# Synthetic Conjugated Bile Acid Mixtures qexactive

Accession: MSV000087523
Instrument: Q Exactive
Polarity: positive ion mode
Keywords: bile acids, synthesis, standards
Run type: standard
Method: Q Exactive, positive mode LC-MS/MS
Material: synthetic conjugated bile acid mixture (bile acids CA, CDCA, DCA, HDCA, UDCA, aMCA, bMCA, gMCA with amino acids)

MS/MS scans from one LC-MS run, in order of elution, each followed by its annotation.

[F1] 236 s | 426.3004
90.0550	505	C3H8NO2+
90.9771	143
101.0601	125
145.1018	104	C11H13+
159.1174	103	C12H15+
172.0977	184	C8H14NO3+
199.1486	97	C15H19+
209.1331	337	C16H17+
213.1637	214	C16H21+
227.1445	161
227.1808	116	C17H23+ (loss of C10H17NO3)
319.2419	521	C24H31+ (loss of C3H9NO3)
337.2534	999	C24H33O+ (loss of C3H7NO2)
426.3008	852	C27H40NO3+ (precursor)
Interpretation: Level 3: related to the [M+H-2H2O]+ ion of Ala-DCA, CC(NC(=O)CCC(C)C1CCC2C3CCC4CC(O)CCC4(C)C3CC(O)C12C)C(=O)O, with -H2 (-2.0157 Da). Ion formula C27H40NO3+. Treat the relationship as a lead only.

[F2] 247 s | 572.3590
136.0759	583	C8H10NO+ tyrosine immonium
165.0549	497	C9H9O3+
182.0814	999	C9H12NO3+
199.1483	93	C15H19+
209.1328	297	C16H17+
213.1639	163	C16H21+
225.1642	95	C17H21+
227.1437	192	C16H19O+
227.1790	117	C17H23+
264.1234	139	C14H18NO4+
319.2425	440	C24H31+
337.2529	862	C24H33O+
518.3269	854	C33H44NO4+ (loss of 3 H2O)
536.3377	87	C33H46NO5+ (loss of 2 H2O)
Interpretation: Tyr-CA, C33H49NO7, [M+H]+, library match (level 2). SMILES CC(CCC(=O)NC(Cc1ccc(O)cc1)C(=O)O)C1CCC2C3C(O)CC4CC(O)CCC4(C)C3CC(O)C12C

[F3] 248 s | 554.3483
136.0757	545	C8H10NO+ tyrosine immonium
159.1172	101	C12H15+
165.0547	510	C9H9O3+
182.0814	999	C9H12NO3+
199.1487	129	C15H19+
209.1325	245	C16H17+
211.1489	85	C16H19+
213.1628	119
227.1431	203	C16H19O+
227.1788	113	C17H23+
264.1233	147	C14H18NO4+
319.2428	400	C24H31+
337.2531	783	C24H33O+
518.3273	826	C33H44NO4+ (loss of 2 H2O)
Interpretation: C33H49NO7, seen as [M+H-H2O]+. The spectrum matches Tyr-CA, CC(CCC(=O)NC(Cc1ccc(O)cc1)C(=O)O)C1CCC2C3C(O)CC4CC(O)CCC4(C)C3CC(O)C12C (MSI level 2).

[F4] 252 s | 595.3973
142.0864	459
159.0767	401
159.1141	133
205.1185	423	C8H17N2O4+
209.1329	246	C16H17+
213.1645	143	C16H21+
227.1441	173	C16H19O+
227.1800	108	C17H23+
319.2427	524	C24H31+
337.2529	999
495.3224	894
523.3560	112
541.3644	772	C32H49N2O5+ (loss of 3 H2O)
559.3750	176	C32H51N2O6+ (loss of 2 H2O)
Interpretation: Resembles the [M+H]+ spectrum of Ser-CA (CC(CCC(=O)NC(CO)C(=O)O)C1CCC2C3C(O)CC4CC(O)CCC4(C)C3CC(O)C12C, m/z 496.3269); the precursor differs by +C5H9NO. Likely C32H54N2O8, observed as [M+H]+. The scaffold is a hypothesis.

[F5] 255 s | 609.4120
84.0810	819	C5H10N+
155.0816	112	C7H11N2O2+
173.0923	163	C7H13N2O3+
200.9528	150
209.1327	119	C16H17+
213.1639	103	C16H21+
219.1342	302	C9H19N2O4+
227.1438	107	C16H19O+
319.2422	192	C24H31+
337.2530	372
420.3258	174
509.3375	378	C31H45N2O4+ (loss of C2H12O4)
555.3800	999	C33H51N2O5+ (loss of 3 H2O)
573.3901	219	C33H53N2O6+ (loss of 2 H2O)
Interpretation: Likely formula C33H56N2O8 ([M+H]+, ion C33H57N2O8+). Likely class: Steroids and steroid derivatives.

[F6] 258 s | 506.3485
116.0708	862	C5H10NO2+
198.1126	219	C10H16NO3+
199.1483	48	C15H19+
209.1328	67	C16H17+
213.1640	89	C16H21+
227.1439	59	C16H19O+
227.1794	69	C17H23+
241.1954	36
295.2426	47	C22H31+
319.2425	124
337.2530	263
452.3166	999	C29H42NO3+ (loss of 3 H2O)
470.3272	226	C29H44NO4+ (loss of 2 H2O)
488.3378	72	C29H46NO5+ (loss of H2O)
Interpretation: The ion is C29H48NO6+. Likely class: Steroids and steroid derivatives.

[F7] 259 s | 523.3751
116.0708	535	C5H10NO2+
198.1127	158	C10H16NO3+
209.1329	42	C16H17+
213.1639	51	C16H21+
227.1448	34
227.1791	44	C17H23+
241.1954	29	C18H25+
295.2440	33
319.2429	83
337.2531	212
452.3166	999	C29H42NO3+ (loss of H9NO3)
470.3275	444	C29H44NO4+ (loss of 2 H2O + NH3)
488.3372	318	C29H46NO5+ (loss of H2O + NH3)
506.3486	274	C29H48NO6+ (loss of NH3)
Interpretation: Neutral formula C29H47NO6 ([M+NH4]+); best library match Pro-CA, SMILES CC(CCC(=O)N1CCCC1C(=O)O)C1CCC2C3C(O)CC4CC(O)CCC4(C)C3CC(O)C12C.

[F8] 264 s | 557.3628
104.0529	167	C4H10NS+
133.0319	157	C5H9O2S+
150.0585	600	C5H12NO2S+
209.1329	159
213.1639	91	C16H21+
227.1434	122	C16H19O+
227.1790	65	C17H23+
232.1005	66	C10H18NO3S+
319.2424	315	C16H35N2O2S+
337.2529	573	C16H37N2O3S+
486.3043	999	C29H44NO3S+ (loss of H9NO3)
504.3151	365	C29H46NO4S+ (loss of 2 H2O + NH3)
522.3251	142	C29H48NO5S+ (loss of H2O + NH3)
540.3357	64	C29H50NO6S+ (loss of NH3)
Interpretation: Likely formula C29H49NO6S ([M+NH4]+, ion C29H53N2O6S+). Likely class: Steroids and steroid derivatives.
Candidates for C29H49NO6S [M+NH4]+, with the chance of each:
18% Met-bMCA, CSCCC(NC(=O)CCC(C)C1CCC2C3C(O)C(O)C4CC(O)CCC4(C)C3CCC12C)C(=O)O (in silico)
82% not listed

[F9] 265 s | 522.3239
104.0531	261	C4H10NS+
133.0318	258	C5H9O2S+
150.0586	954	C5H12NO2S+
209.1325	320	C16H17+
213.1642	117	C16H21+
227.1438	245	C16H19O+
227.1793	132	C17H23+
232.1011	162	C10H18NO3S+
295.2063	122	C21H27O+
319.2425	509
337.2534	900	C24H33O+ (loss of C5H15NO4S)
454.2627	651	C24H40NO5S+ (loss of C5H8)
486.3045	999	C29H44NO3S+ (loss of 2 H2O)
504.3163	133	C29H46NO4S+ (loss of H2O)
Interpretation: Likely formula C29H47NO5S ([M+H]+, ion C29H48NO5S+). Likely class: Steroids and steroid derivatives.
Candidates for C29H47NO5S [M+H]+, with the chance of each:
24% 7-oxomethioninolithocholic acid, CSCCC(NC(=O)CCC(C)C1CCC2C3C(=O)CC4CC(O)CCC4(C)C3CCC12C)C(=O)O
76% not listed

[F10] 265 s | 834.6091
213.1652	24
227.1432	21
245.1538	38
319.2423	32
337.2527	65	C24H33O+
355.2638	999	C24H35O2+
373.2743	583	C24H37O3+
391.2860	33
426.3220	141	C24H44NO5+
Interpretation: The ion is C48H84NO10+.

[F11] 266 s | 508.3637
118.0864	599	C5H12NO2+
159.1171	60	C12H15+
199.1483	74	C15H19+
200.1284	143	C10H18NO3+
209.1328	221	C16H17+
211.1484	58	C16H19+
213.1640	131	C16H21+
225.1641	52	C17H21+
227.1436	155	C16H19O+
227.1790	91	C17H23+
319.2424	350
337.2530	632
454.3321	999	C29H44NO3+ (loss of 3 H2O)
472.3425	166	C29H46NO4+ (loss of 2 H2O)
Interpretation: Level 2: Val-CA | C29H49NO6 | [M+H]+ | CC(C)C(NC(=O)CCC(C)C1CCC2C3C(O)CC4CC(O)CCC4(C)C3CC(O)C12C)C(=O)O

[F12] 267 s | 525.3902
118.0864	379	C5H12NO2+
199.1483	39
200.1283	98	C10H18NO3+
209.1328	133	C16H17+
213.1639	83	C16H21+
225.1641	34
227.1436	100	C16H19O+
227.1790	56	C17H23+
319.2426	244
337.2530	457
454.3322	999	C29H44NO3+ (loss of H9NO3)
472.3428	391	C29H46NO4+ (loss of 2 H2O + NH3)
490.3535	154	C29H48NO5+ (loss of H2O + NH3)
508.3638	98	C29H50NO6+ (loss of NH3)
Interpretation: Likely formula C29H49NO6 ([M+NH4]+, ion C29H53N2O6+). Likely class: Steroids and steroid derivatives.
Candidates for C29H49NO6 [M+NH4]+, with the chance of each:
19% Val-gMCA, CC(C)C(NC(=O)CCC(C)C1CCC2C3C(O)C(O)C4CC(O)CCC4(C)C3CCC12C)C(=O)O (in silico)
81% not listed
